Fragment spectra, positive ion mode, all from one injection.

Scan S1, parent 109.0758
strong (>30%): 109.0760 [C6H9N2+ precursor]
medium (5-30%): 66.0642 68.0498 [C4H6N+ (loss of C2H3N)]
weak (<5%): 67.0675 105.0032
Which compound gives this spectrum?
The ion is C6H9N2+. (p = 1.00). Retention 18 s.

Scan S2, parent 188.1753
strong (>30%): 72.0810 [C4H10N+ (*CCCCN)] 100.0756 [C5H10NO+ (*CCCNC(C)=O)] 171.1491 [C9H19N2O+ (loss of NH3)] 188.1756 [C9H22N3O+ precursor]
medium (5-30%): 117.1022 [C5H13N2O+ (*NCCCNC(C)=O)] 130.1090
weak (<5%): 60.0560 101.0790 114.0912 [C6H12NO+ (loss of C3H10N2)] 172.1530
Best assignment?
Neutral formula C9H21N3O ([M+H]+); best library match N1-Acetylspermidine, SMILES CC(=O)NCCCNCCCCN. Belongs to Organic acids and derivatives / Carboximidic acids and derivatives. Retention 19 s.

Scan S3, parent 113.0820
strong (>30%): 68.0246 113.0821 [C4H9N4+ precursor]
medium (5-30%): 71.0606 [C3H7N2+ (loss of CH2N2)] 95.0603 96.0556 [C4H6N3+ (loss of NH3)]
weak (<5%): 70.0402 72.0446 72.0810 86.0712 [C3H8N3+ (loss of HCN)] 96.0635
Which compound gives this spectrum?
Likely formula C4H8N4 ([M+H]+, ion C4H9N4+). Likely class: Organonitrogen compounds. (p = 0.96). Retention 19 s.

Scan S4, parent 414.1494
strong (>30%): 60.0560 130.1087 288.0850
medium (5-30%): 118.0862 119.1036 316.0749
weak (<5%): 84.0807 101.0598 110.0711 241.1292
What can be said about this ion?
No confident match or formula. Retention 20 s.

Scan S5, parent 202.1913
strong (>30%): 72.0810 [C4H10N+] 84.0808 [C5H10N+] 100.0756 [C5H10NO+] 114.0913 [C6H12NO+ (loss of C4H12N2)] 116.0705 129.1022 [C6H13N2O+ (loss of C4H11N)] 130.0861 185.1647 [C10H21N2O+ (loss of NH3)] 202.1919 [C10H24N3O+ precursor]
medium (5-30%): 147.1127
Annotation?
Likely formula C10H23N3O ([M+H]+, ion C10H24N3O+). (p = 0.94). Retention 20 s.
Possible structures for C10H23N3O [M+H]+ (probability): N-[4-(4-aminobutylamino)butyl]acetamide, CC(=O)NCCCCNCCCCN 0.19 | N-[3-(4-aminobutylamino)propyl]propanamide, CCC(=O)NCCCNCCCCN (in silico) 0.09 | other 0.72

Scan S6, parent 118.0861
strong (>30%): 55.0547 [C4H7+ (loss of CH5NO2)] 56.0499 [C3H6N+ (loss of C2H6O2)] 101.0597 [C5H9O2+ (loss of NH3)]
medium (5-30%): 59.0495 [C3H7O+ (loss of C2H5NO)] 72.0810 [C4H10N+ (loss of CH2O2)] 83.0492 [C5H7O+ (loss of H2O + NH3)] 100.0756 [C5H10NO+ (loss of H2O)] 118.0862 [C5H12NO2+ precursor]
weak (<5%): 82.0652 [C5H8N+ (loss of 2 H2O)] 102.0630
Identity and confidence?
The ion is C5H12NO2+. Likely class: Fatty Acyls. (p = 1.00). Retention 20 s.

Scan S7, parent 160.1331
strong (>30%): 101.0597 [C5H9O2+ (loss of C3H9N)] 160.1332 [C8H18NO2+ precursor]
medium (5-30%): 55.0547 [C4H7+] 60.0812 [C3H10N+]
weak (<5%): 58.0654 59.0496 60.0561 83.0492 [C5H7O+ (loss of C3H11NO)] 102.0629 113.0822
What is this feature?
The ion is C8H18NO2+. (p = 1.00). Retention 21 s.

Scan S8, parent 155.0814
strong (>30%): 95.0603 [C5H7N2+ (loss of C2H4O2)]
medium (5-30%): 96.0635 110.0712 112.0869 136.0869 137.0709 [C7H9N2O+ (loss of H2O)] 155.0814 [C7H11N2O2+ precursor]
weak (<5%): 96.0574 113.0902 137.0902
What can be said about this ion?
Likely formula C7H10N2O2 ([M+H]+, ion C7H11N2O2+). (p = 0.97). Retention 22 s.

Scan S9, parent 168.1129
strong (>30%): 95.0604 [C5H7N2+ (loss of C3H7NO)] 112.0869 [C5H10N3+ (loss of C3H4O)] 168.1132 [C8H14N3O+ precursor]
medium (5-30%): 150.1026 [C8H12N3+ (loss of H2O)] 152.0679
weak (<5%): 57.0339 96.0636 113.0902 127.0726 151.1062
Which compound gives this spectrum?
Likely formula C8H13N3O ([M+H]+, ion C8H14N3O+). Likely class: Azoles. (p = 0.99). Retention 22 s.
Possible structures for C8H13N3O [M+H]+ (probability): N-[2-(1H-imidazol-5-yl)ethyl]propanamide, CCC(=O)NCCc1cnc[nH]1 (in silico) 0.17 | other 0.83

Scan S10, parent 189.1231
strong (>30%): 72.0810 [C4H10N+] 118.0862 [C5H12NO2+ (loss of C3H5NO)]
medium (5-30%): 84.0808 [C5H10N+] 130.0499 143.1179 [C7H15N2O+ (loss of CH2O2)] 144.1019 [C7H14NO2+ (loss of CH3NO)] 171.1490 189.1232 [C8H17N2O3+ precursor]
weak (<5%): 102.0912 154.1225
Best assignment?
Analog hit: Gly-Val | CC(C)C(NC(=O)CN)C(=O)O | [M+H]+ | delta +14.0157 | +CH2. Likely C8H16N2O3, observed as [M+H]+. Reads as one more CH2 (methylated form or homolog). The link is tentative. Retention 23 s.

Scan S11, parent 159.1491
strong (>30%): 86.0965 [C5H12N+ (*CCCCCN)] 142.1227 [C8H16NO+ (loss of NH3)] 159.1493 [C8H19N2O+ precursor]
medium (5-30%): 86.0602 [C4H8NO+ (*CNC(=O)CC)] 103.1230 [C5H15N2+ (*NCCCCCN)]
weak (<5%): 57.0339 [C3H5O+] 69.0702 [C5H9+ (loss of C3H10N2O)] 74.0603 [C3H8NO+ (loss of C5H11N)] 87.0998 143.1263
What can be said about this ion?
Neutral formula C8H18N2O ([M+H]+); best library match C3:0 Cadaverine, SMILES C(CCN)CCNC(=O)CC. Retention 23 s.

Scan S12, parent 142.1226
strong (>30%): 86.0965 [C5H12N+ (loss of C3H4O)] 142.1227 [C8H16NO+ precursor]
medium (5-30%): 69.0702 [C5H9+ (loss of C3H7NO)] 72.0811 [C4H10N+ (loss of C4H6O)] 72.9374 74.0603 [C3H8NO+ (loss of C5H8)] 86.0602 [C4H8NO+ (loss of C4H8)] 100.0756 [C5H10NO+ (loss of C3H6)] 113.9638 131.9744
Which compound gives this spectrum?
The ion is C8H16NO+. (p = 1.00). Retention 24 s.

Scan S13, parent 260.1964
strong (>30%): 84.0809 [C5H10N+]
medium (5-30%): 72.0811 86.0965 [C5H12N+] 129.1022 [C6H13N2O+] 143.1180 147.1128 [C6H15N2O2+] 243.1703 [C12H23N2O3+ (loss of NH3)] 260.1966 [C12H26N3O3+ precursor]
weak (<5%): 101.1074 [C5H13N2+] 130.0863 [C6H12NO2+]
Which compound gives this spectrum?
C12H25N3O3, seen as [M+H]+. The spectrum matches H-Lys-Leu-OH, OC(=O)C(CC(C)C)NC(=O)C(N)CCCCN (MSI level 2). Alternative with the same formula: Lysyl-Isoleucine (CCC(C)C(NC(=O)C(N)CCCCN)C(=O)O). Belongs to Organic acids and derivatives > Carboxylic acids and derivatives. Retention 24 s.

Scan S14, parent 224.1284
strong (>30%): 60.0812 [C3H10N+] 123.0440 [C7H7O2+] 165.0547 [C9H9O3+ (loss of C3H9N)] 224.1282 [C12H18NO3+ precursor]
medium (5-30%): 60.0561 119.0492 [C8H7O+] 147.0440 [C9H7O2+ (loss of C3H11NO)] 178.0863 [C10H12NO2+ (loss of C2H6O)] 206.0812
weak (<5%): 138.0913 [C8H12NO+ (loss of C4H6O2)]
Identity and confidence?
The ion is C12H18NO3+. Likely class: Carboxylic acids and derivatives. (p = 1.00). Retention 26 s.

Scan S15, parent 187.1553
strong (>30%): 127.1230 [C7H15N2+ (loss of CH4N2O)] 128.1070 [C7H14NO+ (loss of CH5N3)] 170.1288 [C8H16N3O+ (loss of NH3)] 187.1553 [C8H19N4O+ precursor]
medium (5-30%): 72.0810 [C4H10N+] 86.0601 [C4H8NO+] 86.0965 [C5H12N+] 114.1026 [C5H12N3+ (loss of C3H7NO)] 115.0865 [C5H11N2O+ (loss of C3H8N2)] 145.1336 [C7H17N2O+ (loss of CH2N2)]
Best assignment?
Likely formula C8H18N4O ([M+H]+, ion C8H19N4O+). Likely class: Carboxylic acids and derivatives. (p = 0.97). Retention 26 s.
Possible structures for C8H18N4O [M+H]+ (probability): C3:0 Agmatine, CCC(=O)NCCCCNC(=N)N 0.37 | CC(=O)CNCCCCNC(=N)N 0.12 | CCC(=O)NC(=N)NCCCCN (in silico) 0.04 | other 0.47

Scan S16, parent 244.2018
strong (>30%): 100.0757 [C5H10NO+] 114.0915 [C6H12NO+] 244.2015 [C12H26N3O2+ precursor]
medium (5-30%): 58.0656 [C3H8N+] 60.0561 70.0654 [C4H8N+] 84.0809 [C5H10N+] 86.0965 [C5H12N+] 128.1070 [C7H14NO+] 198.1238
Annotation?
The ion is C12H26N3O2+. Likely class: Carboxylic acids and derivatives. (p = 1.00). Retention 26 s.

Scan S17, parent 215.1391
strong (>30%): 70.0654 [C4H8N+] 72.0810 [C4H10N+] 116.0706 [C5H10NO2+ (loss of C5H9NO)]
medium (5-30%): 84.0810 [C5H10N+] 86.0965 [C5H12N+] 95.0604 142.1226 144.1021 215.1390 [C10H19N2O3+ precursor]
weak (<5%): 112.0869
Annotation?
Level 3: C10H18N2O3 | [M+H]+ | Valylproline or isomer | C1CCC(C(=O)O)N1C(=O)C(N)C(C)C. Compound class: Organic acids and derivatives / Carboxylic acids and derivatives. Retention 27 s.

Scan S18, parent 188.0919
strong (>30%): 86.0965 [C5H12N+] 100.0757 [C5H10NO+ (loss of C3H4O3)] 142.0864 [C7H12NO2+ (loss of CH2O2)] 142.1227 146.0812 [C6H12NO3+ (loss of C2H2O)]
medium (5-30%): 60.0448 [C2H6NO+] 72.0810 [C4H10N+] 83.0493 [C5H7O+] 101.0596 [C5H9O2+ (loss of C3H5NO2)] 170.0812 [C8H12NO3+ (loss of H2O)]
What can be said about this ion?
Likely formula C8H13NO4 ([M+H]+, ion C8H14NO4+). (p = 0.88). Retention 28 s.
Possible structures for C8H13NO4 [M+H]+ (probability): 5-(acetamidomethyl)oxolane-2-carboxylic acid, CC(=O)NCC1CCC(C(=O)O)O1 0.08 | 6-acetamido-2-oxohexanoic acid, CC(=O)NCCCCC(=O)C(=O)O 0.04 | other 0.88

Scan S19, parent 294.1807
strong (>30%): 84.0809 [C5H10N+]
medium (5-30%): 72.0810 [C4H10N+] 120.0808 [C8H10N+] 129.1022 [C6H13N2O+] 130.0499 [C5H8NO3+] 147.0765 [C5H11N2O3+] 147.1128 [C6H15N2O2+] 206.1175 [C12H16NO2+ (loss of C3H8N2O)] 277.1549 [C15H21N2O3+ (loss of NH3)] 294.1809 [C15H24N3O3+ precursor]
What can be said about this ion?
Likely formula C15H23N3O3 ([M+H]+, ion C15H24N3O3+). Likely class: Carboxylic acids and derivatives. (p = 0.97). Retention 29 s.
Possible structures for C15H23N3O3 [M+H]+ (probability): Lysylphenylalanine, NCCCCC(N)C(=O)NC(Cc1ccccc1)C(=O)O 0.47 | phenylalanyllysine, NCCCCC(NC(=O)C(N)Cc1ccccc1)C(=O)O 0.11 | other 0.42

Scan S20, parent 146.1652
strong (>30%): 72.0810 [C4H10N+ (*CCCCN)]
medium (5-30%): 75.0919 [C3H11N2+ (loss of C4H9N)] 86.0965 90.0550 112.1121 128.1070 129.1386 [C7H17N2+ (loss of NH3)] 146.1652 [C7H20N3+ precursor]
weak (<5%): 58.0656 [C3H8N+ (loss of C4H12N2)] 84.0809
Which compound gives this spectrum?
Level 2: spermidine | C7H19N3 | [M+H]+ | NCCCCNCCCN. (Organic nitrogen compounds > Organonitrogen compounds). Retention 30 s.

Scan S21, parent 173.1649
strong (>30%): 86.0965 [C5H12N+ (loss of C4H9NO)] 156.1385 [C9H18NO+ (loss of NH3)] 173.1650 [C9H21N2O+ precursor]
medium (5-30%): 71.0494 [C4H7O+] 100.0757 [C5H10NO+ (loss of C4H11N)] 103.1230 [C5H15N2+ (loss of C4H6O)]
weak (<5%): 87.0998 114.0914 [C6H12NO+ (loss of C3H9N)] 131.1181 157.1419
Best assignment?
Likely formula C9H20N2O ([M+H]+, ion C9H21N2O+). Likely class: Carboximidic acids and derivatives. (p = 0.99). Retention 30 s.
Possible structures for C9H20N2O [M+H]+ (probability): N-(5-aminopentyl)butanamide, CCCC(=O)NCCCCCN (in silico) 0.11 | N-(5-aminopentyl)-2-methylpropanamide, CC(C)C(=O)NCCCCCN 0.05 | other 0.84

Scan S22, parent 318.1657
strong (>30%): 86.0965 [C5H12N+] 143.1179 [C7H15N2O+] 157.1337 [C8H17N2O+]
medium (5-30%): 60.0561 72.0811 [C4H10N+] 84.0809 [C5H10N+] 102.0549 [C4H8NO2+] 148.0603 [C5H10NO4+] 173.0921 [C7H13N2O3+] 201.0867 [C8H13N2O4+]
What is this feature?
Likely formula C13H23N3O6 ([M+H]+, ion C13H24N3O6+). (p = 0.96). Retention 31 s.

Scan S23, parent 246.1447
strong (>30%): 86.0965 [C5H12N+] 87.0553 [C3H7N2O+] 141.1022 [C7H13N2O+] 166.0863 [C9H12NO2+ (loss of CH8N2O2)] 187.1078 [C8H15N2O3+ (loss of C2H5NO)] 200.1393 [C9H18N3O2+ (loss of CH2O2)] 212.0918 229.1183 [C10H17N2O4+ (loss of NH3)]
medium (5-30%): 69.0702 [C5H9+] 132.1020 [C6H14NO2+]
Best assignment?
Likely formula C10H19N3O4 ([M+H]+, ion C10H20N3O4+). Likely class: Carboxylic acids and derivatives. (p = 0.99). Retention 32 s.
Possible structures for C10H19N3O4 [M+H]+ (probability): Asparaginyl-Isoleucine, CCC(C)C(NC(=O)C(N)CC(N)=O)C(=O)O 0.18 | Asn-Leu, CC(C)CC(NC(=O)C(N)CC(N)=O)C(=O)O 0.04 | other 0.78

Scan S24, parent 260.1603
strong (>30%): 83.0605 [C4H7N2+] 84.0445 [C4H6NO+] 86.0965 [C5H12N+] 197.1285 [C10H17N2O2+ (loss of CH5NO2)] 242.1499 [C11H20N3O3+ (loss of H2O)] 243.1332 [C11H19N2O4+ (loss of NH3)]
medium (5-30%): 129.0658 [C5H9N2O2+] 132.1019 [C6H14NO2+] 143.1179 [C7H15N2O+] 196.1445 [C10H18N3O+ (loss of CH2O2 + H2O)]
Annotation?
Likely formula C11H21N3O4 ([M+H]+, ion C11H22N3O4+). Likely class: Carboxylic acids and derivatives. (p = 1.00). Retention 33 s.
Possible structures for C11H21N3O4 [M+H]+ (probability): Gln-Ile, CCC(C)C(NC(=O)C(N)CCC(N)=O)C(=O)O 0.10 | Gln-Leu, CC(C)CC(NC(=O)C(N)CCC(N)=O)C(=O)O 0.06 | other 0.84

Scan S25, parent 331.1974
strong (>30%): 86.0965 [C5H12N+] 90.0550 [C3H8NO2+] 129.0658 [C5H9N2O2+] 196.1447 [C10H18N3O+] 197.1285 [C10H17N2O2+]
medium (5-30%): 60.0561 84.0809 [C5H10N+] 129.1022 [C6H13N2O+] 149.0598 [C9H9O2+] 313.1867 [C14H25N4O4+ (loss of H2O)]
What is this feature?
Likely formula C14H26N4O5 ([M+H]+, ion C14H27N4O5+). (p = 0.97). Retention 33 s.
Possible structures for C14H26N4O5 [M+H]+ (probability): Gln-Leu-Ala, CC(C)CC(NC(=O)C(N)CCC(N)=O)C(=O)NC(C)C(=O)O 0.12 | Gln-Ile-Ala, CCC(C)C(NC(=O)C(N)CCC(N)=O)C(=O)NC(C)C(=O)O 0.05 | other 0.83

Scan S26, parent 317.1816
strong (>30%): 86.0965 [C5H12N+] 185.1649 [C10H21N2O+] 200.1394 [C9H18N3O2+]
medium (5-30%): 70.0654 [C4H8N+] 72.0811 [C4H10N+] 84.0810 [C5H10N+] 155.1181 [C8H15N2O+] 183.1128 [C9H15N2O2+] 213.1598 [C11H21N2O2+] 228.1346 [C10H18N3O3+ (loss of C3H7NO2)]
Identity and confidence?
Likely formula C13H24N4O5 ([M+H]+, ion C13H25N4O5+). (p = 0.91). Retention 33 s.

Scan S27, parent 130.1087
strong (>30%): 60.0561 71.0607 [C3H7N2+ (loss of CH5N3)] 130.1088 [C4H12N5+ precursor]
medium (5-30%): 85.0510 87.0041 88.0870 [C3H10N3+ (loss of CH2N2)] 113.0822 [C4H9N4+ (loss of NH3)]
weak (<5%): 84.0809 97.0077 114.0915
Identity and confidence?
The ion is C4H12N5+. Likely class: Organonitrogen compounds. (p = 1.00). Retention 33 s.

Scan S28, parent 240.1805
strong (>30%): 89.0598 [C4H9O2+] 103.0390 [C4H7O3+] 133.0859 195.1228 [C8H19O5+ (loss of C2H7N)]
medium (5-30%): 107.0703 [C4H11O3+] 177.1120 [C8H17O4+ (loss of C2H9NO)]
weak (<5%): 128.0319 151.0966 [C6H15O4+ (loss of C4H11NO)] 165.0759 196.1266
Best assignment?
Likely formula C10H22O5 ([M+NH4]+, ion C10H26NO5+). Likely class: Organooxygen compounds. (p = 0.92). Retention 34 s.
Possible structures for C10H22O5 [M+NH4]+ (probability): 3,6,9,12-Tetraoxatetradecan-1-ol, CCOCCOCCOCCOCCO 0.43 | other 0.57

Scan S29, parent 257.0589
strong (>30%): 155.0162 [C7H7O2S+] 197.0267 [C9H9O3S+ (loss of CH4N2O)] 257.0586 [C10H13N2O4S+ precursor]
medium (5-30%): 130.1088 163.0390 [C9H7O3+ (loss of CH6N2OS)]
weak (<5%): 60.0561 70.0655 [C4H8N+] 84.0810 [C5H10N+] 167.0165 [C8H7O2S+ (loss of C2H6N2O2)] 180.0115 [C8H6NO2S+ (loss of C2H7NO2)]
What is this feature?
Ion C10H13N2O4S+; neutral C10H12N2O4S, RDBE 6; structure open. Retention 34 s.

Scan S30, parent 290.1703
strong (>30%): 86.0966 [C5H12N+] 173.1287 [C8H17N2O2+]
medium (5-30%): 60.0449 [C2H6NO+] 87.0554 [C3H7N2O+] 143.1180 [C7H15N2O+] 201.1234 [C9H17N2O3+ (loss of C3H7NO2)]
weak (<5%): 120.0656 128.1070 174.1324 203.1394
What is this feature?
Likely formula C12H23N3O5 ([M+H]+, ion C12H24N3O5+). Likely class: Carboxylic acids and derivatives. (p = 0.97). Retention 34 s.
Possible structures for C12H23N3O5 [M+H]+ (probability): Leu-Ser-Ala, CC(C)CC(N)C(=O)NC(CO)C(=O)NC(C)C(=O)O 0.08 | Ser-Leu-Ala, CC(C)CC(NC(=O)C(N)CO)C(=O)NC(C)C(=O)O 0.07 | Gly-Leu-Thr, CC(C)CC(NC(=O)CN)C(=O)NC(C(=O)O)C(C)O 0.06 | other 0.79

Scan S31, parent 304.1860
strong (>30%): 86.0965 [C5H12N+] 187.1442 [C9H19N2O2+]
medium (5-30%): 60.0561 74.0603 [C3H8NO+] 101.0710 [C4H9N2O+] 142.1227 [C8H16NO+] 143.1180 [C7H15N2O+] 157.1337 [C8H17N2O+] 185.1286 [C9H17N2O2+] 215.1393 [C10H19N2O3+ (loss of C3H7NO2)]
Which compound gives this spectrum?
Likely formula C13H25N3O5 ([M+H]+, ion C13H26N3O5+). Likely class: Polypeptides. (p = 0.98). Retention 35 s.
Possible structures for C13H25N3O5 [M+H]+ (probability): Leu-Ala-Thr, CC(C)CC(N)C(=O)NC(C)C(=O)NC(C(=O)O)C(C)O 0.11 | other 0.89

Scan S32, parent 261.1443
strong (>30%): 84.0445 [C4H6NO+] 86.0965 [C5H12N+] 132.1020 [C6H14NO2+] 197.1285 [C10H17N2O2+ (loss of CH2O2 + H2O)] 243.1334 [C11H19N2O4+ (loss of H2O)]
medium (5-30%): 83.0605 [C4H7N2+] 129.0659 [C5H9N2O2+] 143.1180 [C7H15N2O+] 198.1319 242.1500
Best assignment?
Likely formula C11H20N2O5 ([M+H]+, ion C11H21N2O5+). Likely class: Carboxylic acids and derivatives. (p = 0.99). Retention 35 s.
Possible structures for C11H20N2O5 [M+H]+ (probability): glutamylisoleucine, CCC(C)C(NC(=O)C(N)CCC(=O)O)C(=O)O 0.43 | Glu-Leu, CC(C)CC(NC(=O)C(N)CCC(=O)O)C(=O)O 0.03 | gamma-Glu-Ile, CCC(C)C(NC(=O)CCC(N)C(=O)O)C(=O)O 0.03 | other 0.51

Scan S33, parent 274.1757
strong (>30%): 86.0965 [C5H12N+] 157.1337 [C8H17N2O+] 185.1286 [C9H17N2O2+ (loss of C3H7NO2)]
medium (5-30%): 203.1393 [C9H19N2O3+ (loss of C3H5NO)]
weak (<5%): 60.0561 70.0655 84.0809 [C5H10N+] 87.0999 90.0550 [C3H8NO2+] 158.1377
What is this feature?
Likely formula C12H23N3O4 ([M+H]+, ion C12H24N3O4+). Likely class: Polypeptides. (p = 0.97). Retention 37 s.
Possible structures for C12H23N3O4 [M+H]+ (probability): Ile-Ala-Ala, CCC(C)C(N)C(=O)NC(C)C(=O)NC(C)C(=O)O 0.15 | Leu-Ala-Ala, CC(C)CC(N)C(=O)NC(C)C(=O)NC(C)C(=O)O 0.11 | other 0.74

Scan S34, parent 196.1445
strong (>30%): 89.0598 95.0604 [C5H7N2+] 112.0870 [C5H10N3+ (loss of C5H8O)] 196.1459 [C10H18N3O+ precursor]
medium (5-30%): 73.0287 133.0283 134.0319 136.0759 [C8H10NO+ (loss of C2H8N2)] 172.9498 178.1340 [C10H16N3+ (loss of H2O)]
Best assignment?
Likely formula C10H17N3O ([M+H]+, ion C10H18N3O+). Likely class: Fatty Acyls. (p = 0.95). Retention 37 s.

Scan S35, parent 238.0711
strong (>30%): 192.0656 [C10H10NO3+ (loss of CH2O2)] 192.1019 238.0712 [C11H12NO5+ precursor]
medium (5-30%): 72.0811 107.0492 [C7H7O+] 120.0808 [C8H10N+] 164.0706 [C9H10NO2+ (loss of C2H2O3)] 179.1182 220.1333 221.1374
Best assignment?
Likely formula C11H11NO5 ([M+H]+, ion C11H12NO5+). (p = 0.91). Retention 40 s.

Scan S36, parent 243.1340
strong (>30%): 84.0445 [C4H6NO+] 86.0965 [C5H12N+] 98.0965 [C6H12N+] 132.1020 [C6H14NO2+] 197.1286 [C10H17N2O2+ (loss of CH2O2)]
medium (5-30%): 84.0810 [C5H10N+] 129.0652 183.0840 185.1646 243.1345 [C11H19N2O4+ precursor]
Best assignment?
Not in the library, but it fragments like Pyroglutamylvaline (CC(C)C(NC(=O)C1CCC(=O)N1)C(=O)O) offset by +14.0157 = +CH2. Likely C11H18N2O4, observed as [M+H]+. The formula is firmer than the structure. Retention 40 s.

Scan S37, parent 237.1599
strong (>30%): 72.0811 [C4H10N+] 107.0492 [C7H7O+] 220.1335 [C13H18NO2+ (loss of NH3)] 237.1599 [C13H21N2O2+ precursor]
medium (5-30%): 120.0808 [C8H10N+] 123.0552 [C6H7N2O+] 149.0599 [C9H9O2+ (loss of C4H12N2)] 192.0655 192.1019 [C11H14NO2+ (loss of C2H7N)] 221.1373
Annotation?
The ion is C13H21N2O2+. (p = 1.00). Retention 41 s.

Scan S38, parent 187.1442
strong (>30%): 114.0914 [C6H12NO+ (loss of C3H7NO)] 128.1070 [C7H14NO+ (loss of C2H5NO)] 131.1180 [C6H15N2O+ (loss of C3H4O)]
medium (5-30%): 55.9349 72.0811 [C4H10N+] 86.0965 [C5H12N+] 113.1074 [C6H13N2+ (loss of C3H6O2)] 127.0948 145.1337 [C7H17N2O+ (loss of C2H2O)] 187.1440 [C9H19N2O2+ precursor]
What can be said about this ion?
Likely formula C9H18N2O2 ([M+H]+, ion C9H19N2O2+). Likely class: Carboxylic acids and derivatives. (p = 0.97). Retention 42 s.
Possible structures for C9H18N2O2 [M+H]+ (probability): N-(4-acetamidobutyl)propanamide, CCC(=O)NCCCCNC(C)=O (in silico) 0.23 | other 0.77

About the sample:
Organism: Homo sapiens
Mass spectrometer: Q Exactive
Sample: method: C18 RP UHPLC positive, Q Exactive; material: stool; treatment: stored in buffer
Study: Neurogerm Core buffer-stored samples.
Tags: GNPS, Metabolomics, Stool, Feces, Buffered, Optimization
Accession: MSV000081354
